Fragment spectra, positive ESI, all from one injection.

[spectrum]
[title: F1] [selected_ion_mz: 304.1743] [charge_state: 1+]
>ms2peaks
304.1748 <999> [precursor]
85.0285 <748> [C4H5O2+]
145.0971 <599>
125.0597 <569> [C7H9O2+ loss of C7H17NO4]
173.0919 <509>
143.0704 <407> [C7H11O3+ loss of C7H15NO3]
74.0602 <236> [C3H8NO+]
227.0911 <230> [C11H15O5+ loss of C3H11NO]
100.0756 <226> [C5H10NO+]
132.1019 <190> [C6H14NO2+ loss of C8H12O4]
60.0812 <188> [C3H10N+]
86.0965 <176> [C5H12N+]
161.0817 <162> [C7H13O4+ loss of C7H13NO2]
245.1023 <156> [C11H17O6+ loss of C3H9N]
127.0866 <107>
233.1491 <93>
101.0709 <92>
115.0754 <81> [C6H11O2+ loss of C8H15NO4]
253.8806 <80>
84.0445 <79> [C4H6NO+]
97.0646 <42> [C6H9O+]
83.0604 <37>
286.1758 <33>
72.0810 <32> [C4H10N+]
187.1447 <31>
129.1019 <28>
208.8837 <27>
70.0655 <27>
Call: CAR 7:1;O2, C14H25NO6, [M+H]+; acylcarnitine by its class-specific fragments. RT = 61 s

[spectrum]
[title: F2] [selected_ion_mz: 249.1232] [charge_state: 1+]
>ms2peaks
232.0969 <999> [C13H14NO3+ loss of NH3]
158.0966 <939> [C11H12N+ loss of C2H5NO3]
214.0865 <711> [C13H12NO2+ loss of H2O + NH3]
172.0759 <576> [C11H10NO+ loss of C2H7NO2]
144.0806 <467> [C10H10N+ loss of C3H7NO3]
226.9228 <307>
192.9105 <281>
231.1128 <269> [C13H15N2O2+ loss of H2O]
137.0596 <261> [C8H9O2+ loss of C5H8N2O]
188.0702 <227> [C11H10NO2+ loss of C2H7NO]
84.9598 <222>
203.9381 <214>
168.0806 <124> [C12H10N+ loss of CH7NO3]
196.0753 <115> [C13H10NO+ loss of 2 H2O + NH3]
86.0965 <114> [C5H12N+ loss of C8H5NO3]
110.0712 <101>
233.0836 <86>
220.9060 <81>
249.1213 <78> [precursor]
70.0654 <76> [C4H8N+ loss of C9H9NO3]
226.9543 <74>
174.9001 <70>
130.0656 <66> [C9H8N+ loss of C4H9NO3]
224.9279 <62>
210.9211 <60>
160.9603 <59>
154.0639 <57>
150.8790 <55>
Call: Likely formula C13H16N2O3 ([M+H]+, ion C13H17N2O3+). RT = 65 s.
Structure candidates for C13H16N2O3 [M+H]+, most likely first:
  2-amino-3-[2-(2-hydroxyethyl)-1H-indol-3-yl]propanoic acid, NC(Cc1c(CCO)[nH]c2ccccc12)C(=O)O (0.19)
  NC(CC12OCCC1Nc1ccccc12)C(=O)O (0.03)
  NC(CC12CCOC1Nc1ccccc12)C(=O)O (0.03)
  something else (0.75)

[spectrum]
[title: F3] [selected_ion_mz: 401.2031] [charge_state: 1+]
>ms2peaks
173.0921 <999> [C7H13N2O3+]
70.0655 <728> [C4H8N+]
215.1394 <580> [C10H19N2O3+ loss of C7H10N2O4]
72.0811 <529> [C4H10N+]
241.1176 <163> [C11H17N2O4+ loss of C6H12N2O3]
159.0764 <83> [C6H11N2O3+]
116.0707 <82> [C5H10NO2+]
201.1230 <78> [C9H17N2O3+]
187.0720 <68> [C7H11N2O4+]
86.0965 <59> [C5H12N+]
84.0446 <53> [C4H6NO+]
232.9268 <52>
100.0753 <50> [C5H10NO+]
187.1075 <42> [C8H15N2O3+]
251.7239 <42>
70.9021 <36>
Call: Likely formula C17H28N4O7 ([M+H]+, ion C17H29N4O7+). RT = 66 s

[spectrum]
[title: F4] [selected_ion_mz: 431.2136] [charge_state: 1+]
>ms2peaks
203.1027 <999> [C8H15N2O4+]
70.0654 <685> [C4H8N+]
201.1232 <198> [C9H17N2O3+]
72.0810 <133> [C4H10N+]
86.0965 <111> [C5H12N+]
147.0761 <41> [C5H11N2O3+]
115.1247 <24>
104.0103 <23>
72.9270 <21>
Call: Likely formula C18H30N4O8 ([M+H]+, ion C18H31N4O8+). RT = 74 s.
Structure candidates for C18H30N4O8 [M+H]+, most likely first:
  CCC(C)C(NC(=O)C(N)CC(=O)O)C(=O)N1CCCC1C(=O)NC(CO)C(=O)O (in silico) (0.11)
  CC(C)CC(NC(=O)C(N)CC(=O)O)C(=O)N1CCCC1C(=O)NC(CO)C(=O)O (in silico) (0.06)
  something else (0.83)

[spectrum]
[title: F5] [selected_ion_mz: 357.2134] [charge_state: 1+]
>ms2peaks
187.1078 <999> [C8H15N2O3+ loss of C8H14N2O2]
70.0654 <929> [C4H8N+]
86.0965 <243> [C5H12N+]
209.0913 <136> [C10H13N2O3+ loss of C6H16N2O2]
72.0812 <100> [C4H10N+]
181.0973 <99> [C9H13N2O2+ loss of C7H16N2O3]
132.1018 <98> [C6H14NO2+]
155.0819 <86> [C7H11N2O2+]
90.9770 <78>
116.0706 <77> [C5H10NO2+]
136.8790 <63>
92.9394 <57>
163.1466 <54>
Call: Likely formula C16H28N4O5 ([M+H]+, ion C16H29N4O5+). RT = 75 s

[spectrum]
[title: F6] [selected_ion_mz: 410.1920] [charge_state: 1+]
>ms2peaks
72.0810 <999> [C4H10N+]
201.1230 <689> [C9H17N2O3+]
229.1179 <331> [C10H17N2O4+ loss of C9H11NO3]
102.0550 <197> [C4H8NO2+]
182.0815 <89> [C9H12NO3+]
136.0764 <83> [C8H10NO+]
247.1066 <77>
232.9279 <76>
Call: Likely formula C19H27N3O7 ([M+H]+, ion C19H28N3O7+). RT = 78 s.
Structure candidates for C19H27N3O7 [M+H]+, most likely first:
  Val-Glu-Tyr, CC(C)C(N)C(=O)NC(CCC(=O)O)C(=O)NC(Cc1ccc(O)cc1)C(=O)O (0.12)
  something else (0.88)

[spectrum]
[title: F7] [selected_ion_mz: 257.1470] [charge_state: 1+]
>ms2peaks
140.0681 <999> [C5H11NNaO2+ loss of C5H11NO2]
70.0654 <154> [C4H8N+ loss of C6H14NNaO4]
72.0811 <107> [C4H10N+ loss of C6H12NNaO4]
234.9527 <94>
86.0965 <64> [C5H12N+ loss of C5H10NNaO4]
257.1465 <42> [precursor]
84.9599 <35>
84.0808 <29>
74.0969 <26>
147.1129 <23>
Call: Composition C10H22N2NaO4+; not identified further. RT = 84 s

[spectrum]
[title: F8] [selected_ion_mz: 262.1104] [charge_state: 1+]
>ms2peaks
109.1012 <999> [C8H13+ loss of C3H7NO4S]
126.0221 <217> [C2H8NO3S+ loss of C9H12O]
262.1107 <127> [precursor]
67.0546 <123> [C5H7+ loss of C6H13NO4S]
206.0481 <112> [C7H12NO4S+ loss of C4H8]
86.0965 <54> [C5H12N+ loss of C6H8O4S]
136.0758 <32>
69.0702 <29>
81.0701 <28>
84.9600 <27>
104.0528 <22>
178.0531 <21>
Call: Composition C11H20NO4S+; not identified further. RT = 86 s

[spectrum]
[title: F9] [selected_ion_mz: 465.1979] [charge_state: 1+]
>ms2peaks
136.0758 <999> [C8H10NO+]
116.0706 <263> [C5H10NO2+]
159.0763 <121> [C6H11N2O3+]
279.1331 <79> [C14H19N2O4+ loss of C7H10N2O4]
305.1118 <77>
169.0970 <66> [C8H13N2O2+]
70.0655 <39>
187.0719 <31>
350.1348 <30>
137.0792 <28>
262.0190 <22>
86.0962 <22>
Call: Likely formula C21H28N4O8 ([M+H]+, ion C21H29N4O8+). RT = 92 s

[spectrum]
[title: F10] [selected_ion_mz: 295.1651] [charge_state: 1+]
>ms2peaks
136.0759 <999> [C8H10NO+ loss of C7H13NO3]
295.1644 <809> [precursor]
86.0964 <236> [C5H12N+]
161.1071 <220> [C10H13N2+ loss of C5H10O4]
120.0805 <85> [C8H10N+ loss of C7H13NO4]
72.0809 <80> [C4H10N+]
119.0485 <66> [C8H7O+ loss of C7H16N2O3]
91.0541 <64> [C7H7+]
244.8860 <52>
137.0789 <48>
84.0443 <40> [C4H6NO+]
179.8712 <40>
Call: [M+H]+ of C15H22N2O4: H-Tyr-Ile-OH, CCC(C)C(NC(=O)C(N)Cc1ccc(O)cc1)C(=O)O, or an isomer much like it. RT = 111 s.
Structure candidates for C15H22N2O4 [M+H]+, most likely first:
  H-Tyr-Ile-OH, CCC(C)C(NC(=O)C(N)Cc1ccc(O)cc1)C(=O)O (0.16)
  H-Tyr-Leu-OH, CC(C)CC(NC(=O)C(N)Cc1ccc(O)cc1)C(=O)O (0.09)
  something else (0.75)

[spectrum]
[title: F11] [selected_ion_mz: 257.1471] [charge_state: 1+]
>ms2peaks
140.0681 <999> [C5H11NNaO2+ loss of C5H11NO2]
72.0810 <106> [C4H10N+ loss of C6H12NNaO4]
155.0105 <100>
86.0965 <83> [C5H12N+ loss of C5H10NNaO4]
70.0653 <77> [C4H8N+ loss of C6H14NNaO4]
257.1469 <74> [precursor]
234.9517 <68>
84.9597 <60>
84.0808 <34>
74.0965 <29>
57.0704 <28>
129.1024 <21>
200.9191 <20>
Call: Composition C10H22N2NaO4+; not identified further. RT = 114 s

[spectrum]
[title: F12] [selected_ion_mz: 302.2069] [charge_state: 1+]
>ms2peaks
143.1180 <999> [C7H15N2O+ loss of C7H13NO3]
72.0811 <730> [C4H10N+]
171.1129 <343>
86.0965 <206> [C5H12N+]
132.1018 <90> [C6H14NO2+ loss of C8H14N2O2]
70.0654 <65> [C4H8N+]
144.1210 <33>
84.0809 <32> [C5H10N+]
100.0755 <31>
Call: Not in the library, but it fragments like H-Leu-Ile-OH (CCC(C)C(NC(=O)C(N)CC(C)C)C(=O)O) offset by +57.0215 = +C2H3NO. So [M+H]+ of C14H27N3O4. Treat the relationship as a lead only. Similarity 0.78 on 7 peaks. RT = 124 s

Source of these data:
Organism or sample type: Mus musculus
Acquired on: Q Exactive
Preparation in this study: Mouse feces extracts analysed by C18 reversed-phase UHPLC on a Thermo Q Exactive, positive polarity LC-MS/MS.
Material: feces
Medium: high-fat diet
Data set: SEED - Fpr1
